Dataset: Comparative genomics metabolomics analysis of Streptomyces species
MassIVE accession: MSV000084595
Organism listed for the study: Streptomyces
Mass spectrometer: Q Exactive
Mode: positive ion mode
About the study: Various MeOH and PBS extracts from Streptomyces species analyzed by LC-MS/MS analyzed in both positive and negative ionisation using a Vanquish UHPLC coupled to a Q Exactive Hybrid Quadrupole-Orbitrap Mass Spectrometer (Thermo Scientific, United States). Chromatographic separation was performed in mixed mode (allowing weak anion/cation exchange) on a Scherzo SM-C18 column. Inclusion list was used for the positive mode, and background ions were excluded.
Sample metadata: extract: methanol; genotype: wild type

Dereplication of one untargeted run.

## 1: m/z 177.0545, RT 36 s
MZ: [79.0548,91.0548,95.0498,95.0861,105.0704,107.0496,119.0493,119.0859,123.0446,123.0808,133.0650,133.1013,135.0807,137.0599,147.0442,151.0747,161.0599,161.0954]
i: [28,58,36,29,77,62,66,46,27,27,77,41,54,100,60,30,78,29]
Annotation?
Ion formula C10H9O3+; adduct and structure open. (p = 1.00).
Peaks:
79.0548 C6H7+ (C4H2O3 lost)
91.0548 C7H7+ (C3H2O3 lost)
95.0498 C6H7O+ (C4H2O2 lost)
105.0704 C8H9+ (C2O3 lost)
107.0496 C7H7O+ (C3H2O2 lost)
119.0493 C8H7O+ (C2H2O2 lost)
123.0446 C7H7O2+ (C3H2O lost)
133.0650 C9H9O+ (CO2 lost)
147.0442 C9H7O2+ (CH2O lost)

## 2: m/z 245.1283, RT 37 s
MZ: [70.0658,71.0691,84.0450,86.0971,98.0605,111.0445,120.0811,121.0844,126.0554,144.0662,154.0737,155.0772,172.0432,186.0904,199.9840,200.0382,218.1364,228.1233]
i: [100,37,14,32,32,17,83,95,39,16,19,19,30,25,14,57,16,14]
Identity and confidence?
Ion formula C14H17N2O2+; adduct and structure open. (p = 0.98).
Peaks:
70.0658 C4H8N+
84.0450 C4H6NO+
86.0971 C5H12N+
98.0605 C5H8NO+
111.0445 C6H7O2+
120.0811 C8H10N+
126.0554 C6H8NO2+
154.0737 C7H10N2O2+•
Candidates, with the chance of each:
cyclo(L-Phe-D-Pro), O=C1NC(Cc2ccccc2)C(=O)N2CCCC12 as [M+H]+, p=0.18
Prolylyphenylalanine, O=C(O)C(Cc1ccccc1)NC(=O)C1CCCN1 as [M+H-H2O]+, p=0.04
other, p=0.78

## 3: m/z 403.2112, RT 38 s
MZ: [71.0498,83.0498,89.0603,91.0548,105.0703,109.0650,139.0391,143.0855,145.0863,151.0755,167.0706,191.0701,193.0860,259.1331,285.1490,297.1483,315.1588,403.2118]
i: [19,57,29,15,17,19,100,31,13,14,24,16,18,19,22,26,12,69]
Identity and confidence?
Putatively Citreoviridin (C23H30O6, [M+H]+): COc1cc(=O)oc(C=CC=CC=CC(C)=CC2(C)OC(C)C(C)(O)C2O)c1C Ambiguous: Citreoviridin 1b (COc1cc(C=CC=CC=CC(C)=CC2(C)OC(C)C(C)(O)C2O)oc(=O)c1C) fits too.
Peaks:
71.0498 C4H7O+
83.0498 C5H7O+
91.0548 C7H7+
105.0703 C8H9+
109.0650 C7H9O+
139.0391 C7H7O3+
143.0855 C11H11+
145.0863 C7H13O3+
151.0755 C9H11O2+
167.0706 C9H11O3+
191.0701 C11H11O3+
193.0860 C11H13O3+
259.1331 C16H19O3+
285.1490 C18H21O3+
297.1483 C19H21O3+
315.1588 C19H23O4+ (C4H8O2 lost)
403.2118 precursor

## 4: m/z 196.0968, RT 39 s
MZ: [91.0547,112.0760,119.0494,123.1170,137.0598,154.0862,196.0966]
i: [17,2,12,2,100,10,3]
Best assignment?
C10H13NO3, seen as [M+H]+. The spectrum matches N-Acetyldopamine, c1(O)ccc(CCNC(C)=O)cc1O (MSI level 2).
Peaks:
91.0547 C7H7+ benzyl/tropylium
112.0760 C6H10NO+ (C4H4O2 lost)
119.0494 C8H7O+ (C2H7NO2 lost)
137.0598 C8H9O2+ (C2H5NO lost)
154.0862 C8H12NO2+ (C2H2O lost)
196.0966 precursor

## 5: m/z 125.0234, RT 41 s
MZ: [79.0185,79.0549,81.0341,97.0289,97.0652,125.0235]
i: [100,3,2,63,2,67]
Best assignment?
Best ion formula, uncertain: C6H5O3+. (p = 0.79).
Peaks:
79.0185 C5H3O+ (CH2O2 lost)
97.0289 C5H5O2+ (CO lost)
125.0235 precursor

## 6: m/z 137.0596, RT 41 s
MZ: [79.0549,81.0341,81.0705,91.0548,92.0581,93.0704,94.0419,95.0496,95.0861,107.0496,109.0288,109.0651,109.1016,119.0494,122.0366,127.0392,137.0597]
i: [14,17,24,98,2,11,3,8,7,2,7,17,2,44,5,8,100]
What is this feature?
Ion formula C8H9O2+; adduct and structure open. May be an in-source fragment. (p = 1.00) Possibly an in-source product of 4.
Peaks:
79.0549 C6H7+ (C2H2O2 lost)
81.0341 C5H5O+ (C3H4O lost)
81.0705 C6H9+ (C2O2 lost)
91.0548 C7H7+ (CH2O2 lost)
93.0704 C7H9+ (CO2 lost)
95.0496 C6H7O+ (C2H2O lost)
109.0288 C6H5O2+ (C2H4 lost)
109.0651 C7H9O+ (CO lost)
119.0494 C8H7O+ (H2O lost)
137.0597 precursor

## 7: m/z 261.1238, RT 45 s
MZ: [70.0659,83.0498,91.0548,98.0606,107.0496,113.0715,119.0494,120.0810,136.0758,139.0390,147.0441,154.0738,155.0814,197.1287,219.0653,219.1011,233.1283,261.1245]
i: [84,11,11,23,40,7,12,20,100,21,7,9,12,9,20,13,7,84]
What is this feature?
[M+H]+ of C14H16N2O3: cyclo(tyrosyl-prolyl), O=C1NC(Cc2ccc(O)cc2)C(=O)N2CCCC12, or an isomer much like it. Likely class: Carboxylic acids and derivatives. (p = 0.96).
Peaks:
70.0659 C4H8N+
83.0498 C5H7O+
91.0548 C7H7+
98.0606 C5H8NO+
107.0496 C7H7O+
113.0715 C5H9N2O+
119.0494 C8H7O+
120.0810 C8H10N+
136.0758 C8H10NO+
139.0390 C7H7O3+
147.0441 C9H7O2+
155.0814 C7H11N2O2+
219.1011 C13H15O3+ (CH2N2 lost)
233.1283 C13H17N2O2+ (CO lost)
261.1245 precursor
Candidates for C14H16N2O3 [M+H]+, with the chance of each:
cyclo(tyrosyl-prolyl), O=C1NC(Cc2ccc(O)cc2)C(=O)N2CCCC12, p=0.48
other, p=0.52

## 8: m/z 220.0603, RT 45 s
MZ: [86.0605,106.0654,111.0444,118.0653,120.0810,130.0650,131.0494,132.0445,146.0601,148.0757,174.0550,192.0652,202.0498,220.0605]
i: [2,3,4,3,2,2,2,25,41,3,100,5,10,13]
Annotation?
Ion formula C11H10NO4+; adduct and structure open. (p = 1.00).
Peaks:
132.0445 C8H6NO+ (C3H4O3 lost)
146.0601 C9H8NO+ (C2H2O3 lost)
174.0550 C10H8NO2+ (CH2O2 lost)
192.0652 C10H10NO3+ (CO lost)
202.0498 C11H8NO3+ (H2O lost)
220.0605 precursor
Candidates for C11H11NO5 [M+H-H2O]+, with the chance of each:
O=C(O)CCC(=O)Nc1ccccc1C(=O)O, p=0.41
other, p=0.59

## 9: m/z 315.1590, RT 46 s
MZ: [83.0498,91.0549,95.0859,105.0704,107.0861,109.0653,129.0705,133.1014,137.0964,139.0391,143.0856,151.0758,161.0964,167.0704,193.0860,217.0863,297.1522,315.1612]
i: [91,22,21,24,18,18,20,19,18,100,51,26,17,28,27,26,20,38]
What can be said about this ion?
Ion formula C19H23O4+; adduct and structure open. (p = 0.99).
Peaks:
83.0498 C5H7O+
91.0549 C7H7+
95.0859 C7H11+
105.0704 C8H9+
107.0861 C8H11+
109.0653 C7H9O+
129.0705 C10H9+
133.1014 C10H13+
137.0964 C9H13O+
139.0391 C7H7O3+
143.0856 C11H11+
151.0758 C9H11O2+
161.0964 C11H13O+
167.0704 C9H11O3+
193.0860 C11H13O3+
217.0863 C13H13O3+ (C6H10O lost)
315.1612 precursor

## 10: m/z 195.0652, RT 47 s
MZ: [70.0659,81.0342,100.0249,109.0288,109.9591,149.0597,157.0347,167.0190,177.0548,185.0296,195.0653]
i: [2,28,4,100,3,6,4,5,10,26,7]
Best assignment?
Ion formula C10H11O4+; adduct and structure open. (p = 0.99).
Peaks:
81.0342 C5H5O+
109.0288 C6H5O2+ (C4H6O2 lost)
149.0597 C9H9O2+ (CH2O2 lost)
177.0548 C10H9O3+ (H2O lost)
195.0653 precursor

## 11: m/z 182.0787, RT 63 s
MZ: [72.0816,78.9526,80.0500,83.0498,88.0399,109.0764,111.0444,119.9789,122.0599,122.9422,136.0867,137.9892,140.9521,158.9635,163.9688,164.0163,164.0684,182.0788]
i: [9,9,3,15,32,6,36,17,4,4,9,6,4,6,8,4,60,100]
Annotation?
C7H13NNaO3+; most likely C7H13NO3 as [M+Na]+. No structure assigned. Another ion of the same compound would help confirm this. (p = 0.90).
Peaks:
72.0816 C4H10N+
80.0500 C5H6N+
83.0498 C5H7O+ (C2H6NNaO2 lost)
88.0399 C3H6NO2+ (C4H7NaO lost)
111.0444 C6H7O2+ (CH6NNaO lost)
122.0599 C7H8NO+ (H5NaO2 lost)
164.0684 C7H11NNaO2+ (H2O lost)
182.0788 precursor

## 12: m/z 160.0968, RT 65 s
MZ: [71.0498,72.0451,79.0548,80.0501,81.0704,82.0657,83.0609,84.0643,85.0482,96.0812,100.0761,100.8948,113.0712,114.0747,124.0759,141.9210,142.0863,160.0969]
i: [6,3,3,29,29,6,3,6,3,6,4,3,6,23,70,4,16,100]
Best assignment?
C7H14NO3+; most likely C7H13NO3 as [M+H]+. No structure assigned. (p = 0.94).
Peaks:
71.0498 C4H7O+ (C3H7NO2 lost)
72.0451 C3H6NO+ (C4H8O2 lost)
79.0548 C6H7+ (CH7NO3 lost)
80.0501 C5H6N+ (C2H8O3 lost)
81.0704 C6H9+ (CH5NO3 lost)
82.0657 C5H8N+ (C2H6O3 lost)
96.0812 C6H10N+ (CH2O2 + H2O lost)
100.0761 C5H10NO+ (C2H4O2 lost)
124.0759 C7H10NO+ (2 H2O lost)
142.0863 C7H12NO2+ (H2O lost)
160.0969 precursor

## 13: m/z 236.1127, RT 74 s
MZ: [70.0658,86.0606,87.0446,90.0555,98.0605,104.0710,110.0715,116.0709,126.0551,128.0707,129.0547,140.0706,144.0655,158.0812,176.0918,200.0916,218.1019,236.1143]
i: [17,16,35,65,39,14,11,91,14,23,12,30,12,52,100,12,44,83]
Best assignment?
C9H18NO6+; most likely C9H17NO6 as [M+H]+. No structure assigned. (p = 0.98).
Peaks:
70.0658 C4H8N+
86.0606 C4H8NO+
87.0446 C4H7O2+
90.0555 C3H8NO2+
98.0605 C5H8NO+
104.0710 C4H10NO2+
116.0709 C5H10NO2+
126.0551 C6H8NO2+
128.0707 C6H10NO2+
129.0547 C6H9O3+
140.0706 C7H10NO2+ (C2H8O4 lost)
144.0655 C6H10NO3+ (C3H8O3 lost)
158.0812 C7H12NO3+ (C2H6O3 lost)
176.0918 C7H14NO4+ (C2H4O2 lost)
200.0916 C9H14NO4+ (2 H2O lost)
218.1019 C9H16NO5+ (H2O lost)
236.1143 precursor

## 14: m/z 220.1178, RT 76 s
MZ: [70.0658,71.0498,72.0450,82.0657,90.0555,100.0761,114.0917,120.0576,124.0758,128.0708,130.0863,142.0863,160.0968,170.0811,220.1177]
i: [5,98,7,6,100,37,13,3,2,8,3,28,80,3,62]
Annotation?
C9H18NO5+; most likely C9H17NO5 as [M+H]+. No structure assigned. (p = 0.96).
Peaks:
70.0658 C4H8N+
71.0498 C4H7O+
72.0450 C3H6NO+
82.0657 C5H8N+
90.0555 C3H8NO2+
100.0761 C5H10NO+
114.0917 C6H12NO+
128.0708 C6H10NO2+ (C3H8O3 lost)
142.0863 C7H12NO2+ (C2H6O3 lost)
160.0968 C7H14NO3+ (C2H4O2 lost)
220.1177 precursor
Candidates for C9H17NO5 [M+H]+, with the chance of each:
pantothenic acid, CC(C)(CO)C(O)C(=O)NCCC(=O)O, p=0.27
other, p=0.73

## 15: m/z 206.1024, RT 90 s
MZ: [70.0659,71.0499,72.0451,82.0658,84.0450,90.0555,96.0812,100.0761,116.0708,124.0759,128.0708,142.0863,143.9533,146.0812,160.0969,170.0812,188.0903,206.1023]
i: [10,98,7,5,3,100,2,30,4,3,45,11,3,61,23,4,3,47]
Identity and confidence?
C8H16NO5+; most likely C8H15NO5 as [M+H]+. No structure assigned. (p = 0.92).
Peaks:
70.0659 C4H8N+
71.0499 C4H7O+
72.0451 C3H6NO+
82.0658 C5H8N+
90.0555 C3H8NO2+
100.0761 C5H10NO+
116.0708 C5H10NO2+ (C3H6O3 lost)
128.0708 C6H10NO2+ (C2H6O3 lost)
142.0863 C7H12NO2+ (CH2O2 + H2O lost)
146.0812 C6H12NO3+ (C2H4O2 lost)
160.0969 C7H14NO3+ (CH2O2 lost)
170.0812 C8H12NO3+ (2 H2O lost)
206.1023 precursor
Candidates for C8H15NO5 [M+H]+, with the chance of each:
3-[(2,3-dihydroxy-3-methylbutanoyl)amino]propanoic acid, CC(C)(O)C(O)C(=O)NCCC(=O)O, p=0.36
other, p=0.64

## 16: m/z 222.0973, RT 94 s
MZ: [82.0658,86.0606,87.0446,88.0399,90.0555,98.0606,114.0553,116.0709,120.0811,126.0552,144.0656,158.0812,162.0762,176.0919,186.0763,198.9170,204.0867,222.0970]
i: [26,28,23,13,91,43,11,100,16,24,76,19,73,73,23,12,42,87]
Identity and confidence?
C8H16NO6+; most likely C8H15NO6 as [M+H]+. No structure assigned. Likely class: Carboxylic acids and derivatives. (p = 1.00).
Peaks:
82.0658 C5H8N+
86.0606 C4H8NO+
87.0446 C4H7O2+
88.0399 C3H6NO2+
90.0555 C3H8NO2+
98.0606 C5H8NO+
114.0553 C5H8NO2+
116.0709 C5H10NO2+
126.0552 C6H8NO2+ (C2H8O4 lost)
144.0656 C6H10NO3+ (C2H6O3 lost)
158.0812 C7H12NO3+ (CH2O2 + H2O lost)
162.0762 C6H12NO4+ (C2H4O2 lost)
176.0919 C7H14NO4+ (CH2O2 lost)
186.0763 C8H12NO4+ (2 H2O lost)
204.0867 C8H14NO5+ (H2O lost)
222.0970 precursor

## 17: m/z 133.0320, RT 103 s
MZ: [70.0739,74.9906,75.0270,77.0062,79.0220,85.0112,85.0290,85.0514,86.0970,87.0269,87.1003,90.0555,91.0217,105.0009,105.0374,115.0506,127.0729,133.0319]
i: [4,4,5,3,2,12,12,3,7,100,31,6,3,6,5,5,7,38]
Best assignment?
C5H9O2S+; most likely C5H8O2S as [M+H]+. No structure assigned. (p = 0.92).
Peaks:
74.9906 C2H3OS+ (C3H6O lost)
75.0270 C3H7S+ (C2H2O2 lost)
85.0112 C4H5S+ (CH4O2 lost)
85.0290 C4H5O2+ (CH4S lost)
87.0269 C4H7S+ (CH2O2 lost)
105.0009 C3H5O2S+ (C2H4 lost)
105.0374 C4H9OS+ (CO lost)
133.0319 precursor
Candidates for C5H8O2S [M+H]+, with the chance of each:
3-methylsulfanyloxolan-2-one, CSC1CCOC1=O, p=0.49
C=CCOC(=O)SC (in silico), p=0.04
other, p=0.47

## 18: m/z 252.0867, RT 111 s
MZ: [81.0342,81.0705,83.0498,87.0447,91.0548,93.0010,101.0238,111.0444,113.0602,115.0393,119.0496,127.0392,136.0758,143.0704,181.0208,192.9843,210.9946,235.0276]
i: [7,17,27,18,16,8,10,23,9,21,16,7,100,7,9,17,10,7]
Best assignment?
Best ion formula, uncertain: C12H14NO5+. (p = 0.84).
Peaks:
81.0342 C5H5O+
81.0705 C6H9+
83.0498 C5H7O+
87.0447 C4H7O2+
91.0548 C7H7+
101.0238 C4H5O3+
111.0444 C6H7O2+
113.0602 C6H9O2+
115.0393 C5H7O3+
119.0496 C8H7O+
127.0392 C6H7O3+
136.0758 C8H10NO+
143.0704 C7H11O3+

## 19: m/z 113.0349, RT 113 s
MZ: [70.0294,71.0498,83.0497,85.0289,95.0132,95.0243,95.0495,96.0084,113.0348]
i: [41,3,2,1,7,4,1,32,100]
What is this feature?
C4H5N2O2+; most likely C4H4N2O2 as [M+H]+. No structure assigned. (p = 1.00).
Peaks:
70.0294 C3H4NO+ (HNCO lost)
95.0243 C4H3N2O+ (H2O lost)
96.0084 C4H2NO2+ (NH3 lost)
113.0348 precursor
Candidates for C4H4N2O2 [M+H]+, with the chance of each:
Uracil, O=c1cc[nH]c(=O)[nH]1, p=0.17
4-iminooxazin-3-one, N=c1cco[nH]c1=O, p=0.05
other, p=0.78

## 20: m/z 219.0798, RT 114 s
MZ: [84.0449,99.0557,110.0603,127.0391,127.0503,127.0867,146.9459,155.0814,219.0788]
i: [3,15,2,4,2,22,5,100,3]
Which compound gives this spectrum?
C8H15N2O3S+; most likely C8H14N2O3S as [M+H]+. No structure assigned. Likely class: Carboxylic acids and derivatives. (p = 0.98).
Peaks:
99.0557 C4H7N2O+
127.0867 C6H11N2O+ (C2H4O2S lost)
155.0814 C7H11N2O2+ (CH4OS lost)
219.0788 precursor
Candidates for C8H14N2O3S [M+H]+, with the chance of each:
CC1NC(=O)C(CC[S+](C)[O-])NC1=O (in silico), p=0.10
other, p=0.90

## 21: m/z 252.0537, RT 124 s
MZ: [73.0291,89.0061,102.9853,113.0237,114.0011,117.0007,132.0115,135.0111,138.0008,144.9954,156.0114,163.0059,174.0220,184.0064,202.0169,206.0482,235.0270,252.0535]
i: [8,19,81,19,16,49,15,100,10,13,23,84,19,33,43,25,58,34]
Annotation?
C8H14NO6S+; most likely C8H13NO6S as [M+H]+. No structure assigned. Likely class: Carboxylic acids and derivatives. (p = 0.97).
Peaks:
73.0291 C3H5O2+
89.0061 C3H5OS+
102.9853 C3H3O2S+
113.0237 C5H5O3+
114.0011 C4H4NOS+
117.0007 C4H5O2S+
132.0115 C4H6NO2S+
135.0111 C4H7O3S+
138.0008 C6H4NOS+
144.9954 C5H5O3S+
156.0114 C6H6NO2S+ (C2H8O4 lost)
163.0059 C5H7O4S+ (C3H7NO2 lost)
174.0220 C6H8NO3S+ (C2H6O3 lost)
184.0064 C7H6NO3S+ (CH8O3 lost)
202.0169 C7H8NO4S+ (CH6O2 lost)
206.0482 C7H12NO4S+ (CH2O2 lost)
235.0270 C8H11O6S+ (NH3 lost)
252.0535 precursor
Candidates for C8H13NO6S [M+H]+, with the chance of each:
COC(=O)CC(SCC(N)C(=O)O)C(=O)O, p=0.11
COC(=O)C(CC(=O)O)SCC(N)C(=O)O, p=0.09
other, p=0.80

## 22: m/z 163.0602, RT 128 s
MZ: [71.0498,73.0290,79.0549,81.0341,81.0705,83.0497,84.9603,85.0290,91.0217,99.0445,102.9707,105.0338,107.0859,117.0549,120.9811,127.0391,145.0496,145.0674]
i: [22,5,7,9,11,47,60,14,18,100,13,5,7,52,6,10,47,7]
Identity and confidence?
Ion formula C6H11O5+; adduct and structure open. (p = 1.00).
Peaks:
71.0498 C4H7O+ (C2H4O4 lost)
73.0290 C3H5O2+ (C3H6O3 lost)
81.0341 C5H5O+ (CH6O4 lost)
83.0497 C5H7O+ (CH4O4 lost)
85.0290 C4H5O2+ (C2H6O3 lost)
99.0445 C5H7O2+ (CH2O2 + H2O lost)
117.0549 C5H9O3+ (CH2O2 lost)
127.0391 C6H7O3+ (2 H2O lost)
145.0496 C6H9O4+ (H2O lost)

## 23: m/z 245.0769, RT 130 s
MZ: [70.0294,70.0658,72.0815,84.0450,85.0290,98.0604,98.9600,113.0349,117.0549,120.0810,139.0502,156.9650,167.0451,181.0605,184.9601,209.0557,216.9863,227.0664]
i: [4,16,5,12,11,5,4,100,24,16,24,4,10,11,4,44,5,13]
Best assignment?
Ion formula C9H13N2O6+; adduct and structure open. (p = 0.99).
Peaks:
70.0294 C3H4NO+
70.0658 C4H8N+
72.0815 C4H10N+
84.0450 C4H6NO+
85.0290 C4H5O2+
98.0604 C5H8NO+
113.0349 C4H5N2O2+
117.0549 C5H9O3+
120.0810 C8H10N+
139.0502 C6H7N2O2+
167.0451 C7H7N2O3+ (C2H6O3 lost)
181.0605 C8H9N2O3+ (CH2O2 + H2O lost)
209.0557 C9H9N2O4+ (2 H2O lost)
227.0664 C9H11N2O5+ (H2O lost)

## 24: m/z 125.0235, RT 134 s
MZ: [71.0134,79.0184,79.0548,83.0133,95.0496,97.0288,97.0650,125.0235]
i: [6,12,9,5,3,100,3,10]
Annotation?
Best ion formula, uncertain: C6H5O3+. (p = 0.79).
Peaks:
71.0134 C3H3O2+ (C3H2O lost)
79.0184 C5H3O+ (CH2O2 lost)
83.0133 C4H3O2+ (C2H2O lost)
97.0288 C5H5O2+ (CO lost)
125.0235 precursor

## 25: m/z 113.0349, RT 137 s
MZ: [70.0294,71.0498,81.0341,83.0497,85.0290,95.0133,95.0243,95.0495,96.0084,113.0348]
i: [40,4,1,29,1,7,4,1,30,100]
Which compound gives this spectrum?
C4H5N2O2+; most likely C4H4N2O2 as [M+H]+. No structure assigned. Likely class: Diazines. (p = 1.00).
Peaks:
70.0294 C3H4NO+ (HNCO lost)
95.0243 C4H3N2O+ (H2O lost)
96.0084 C4H2NO2+ (NH3 lost)
113.0348 precursor
Candidates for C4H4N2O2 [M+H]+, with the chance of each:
Uracil, O=c1cc[nH]c(=O)[nH]1, p=0.17
4-iminooxazin-3-one, N=c1cco[nH]c1=O, p=0.05
other, p=0.78

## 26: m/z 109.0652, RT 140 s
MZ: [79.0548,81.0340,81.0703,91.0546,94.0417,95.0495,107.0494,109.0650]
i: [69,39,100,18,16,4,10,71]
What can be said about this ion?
Ion formula C7H9O+; adduct and structure open. (p = 1.00).
Peaks:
79.0548 C6H7+ (CH2O lost)
81.0340 C5H5O+ (C2H4 lost)
81.0703 C6H9+ (CO lost)
91.0546 C7H7+ (H2O lost)
94.0417 C6H6O+•
95.0495 C6H7O+ (CH2 lost)
109.0650 precursor

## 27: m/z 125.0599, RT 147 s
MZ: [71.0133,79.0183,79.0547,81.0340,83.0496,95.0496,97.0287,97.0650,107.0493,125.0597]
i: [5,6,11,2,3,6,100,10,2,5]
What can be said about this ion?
Ion formula C7H9O2+; adduct and structure open. (p = 1.00).
Peaks:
71.0133 C3H3O2+ (C4H6 lost)
79.0183 C5H3O+ (C2H6O lost)
79.0547 C6H7+ (CH2O2 lost)
95.0496 C6H7O+ (CH2O lost)
97.0287 C5H5O2+ (C2H4 lost)
97.0650 C6H9O+ (CO lost)
125.0597 precursor

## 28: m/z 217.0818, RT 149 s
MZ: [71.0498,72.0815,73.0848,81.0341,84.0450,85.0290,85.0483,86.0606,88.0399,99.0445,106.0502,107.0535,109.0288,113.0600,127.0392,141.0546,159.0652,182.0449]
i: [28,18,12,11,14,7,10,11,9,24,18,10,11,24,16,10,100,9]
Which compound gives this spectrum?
Ion formula C8H13N2O5+; adduct and structure open. (p = 1.00).
Peaks:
71.0498 C4H7O+
72.0815 C4H10N+
81.0341 C5H5O+
84.0450 C4H6NO+
85.0290 C4H5O2+
86.0606 C4H8NO+
88.0399 C3H6NO2+
99.0445 C5H7O2+
106.0502 C3H8NO3+
109.0288 C6H5O2+
113.0600 C6H9O2+
127.0392 C6H7O3+ (C2H6N2O2 lost)
141.0546 C7H9O3+ (CH4N2O2 lost)
159.0652 C7H11O4+ (CH2N2O lost)
182.0449 C8H8NO4+ (H2O + NH3 lost)

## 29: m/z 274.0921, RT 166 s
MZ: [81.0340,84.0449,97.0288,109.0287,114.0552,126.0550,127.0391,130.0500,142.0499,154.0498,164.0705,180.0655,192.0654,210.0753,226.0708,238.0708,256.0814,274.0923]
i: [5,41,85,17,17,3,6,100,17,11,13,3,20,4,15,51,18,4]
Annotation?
Ion formula C11H16NO7+; adduct and structure open. (p = 0.99).
Peaks:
81.0340 C5H5O+
84.0449 C4H6NO+
97.0288 C5H5O2+
109.0287 C6H5O2+
114.0552 C5H8NO2+
127.0391 C6H7O3+
130.0500 C5H8NO3+
142.0499 C6H8NO3+
154.0498 C7H8NO3+
164.0705 C9H10NO2+
192.0654 C10H10NO3+ (CH6O4 lost)
226.0708 C10H12NO5+ (CH4O2 lost)
238.0708 C11H12NO5+ (2 H2O lost)
256.0814 C11H14NO6+ (H2O lost)
274.0923 precursor
Candidates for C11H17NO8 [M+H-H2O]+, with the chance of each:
N-Fructosyl pyroglutamate, O=C(O)C1CCC(=O)N1CC1(O)OC(CO)C(O)C1O, p=0.12
O=C(O)C1CCC(=O)N1CC1(O)OCC(O)C(O)C1O, p=0.07
O=C(CN1C(=O)CCC1C(=O)O)C(O)C(O)C(O)CO, p=0.04
other, p=0.77
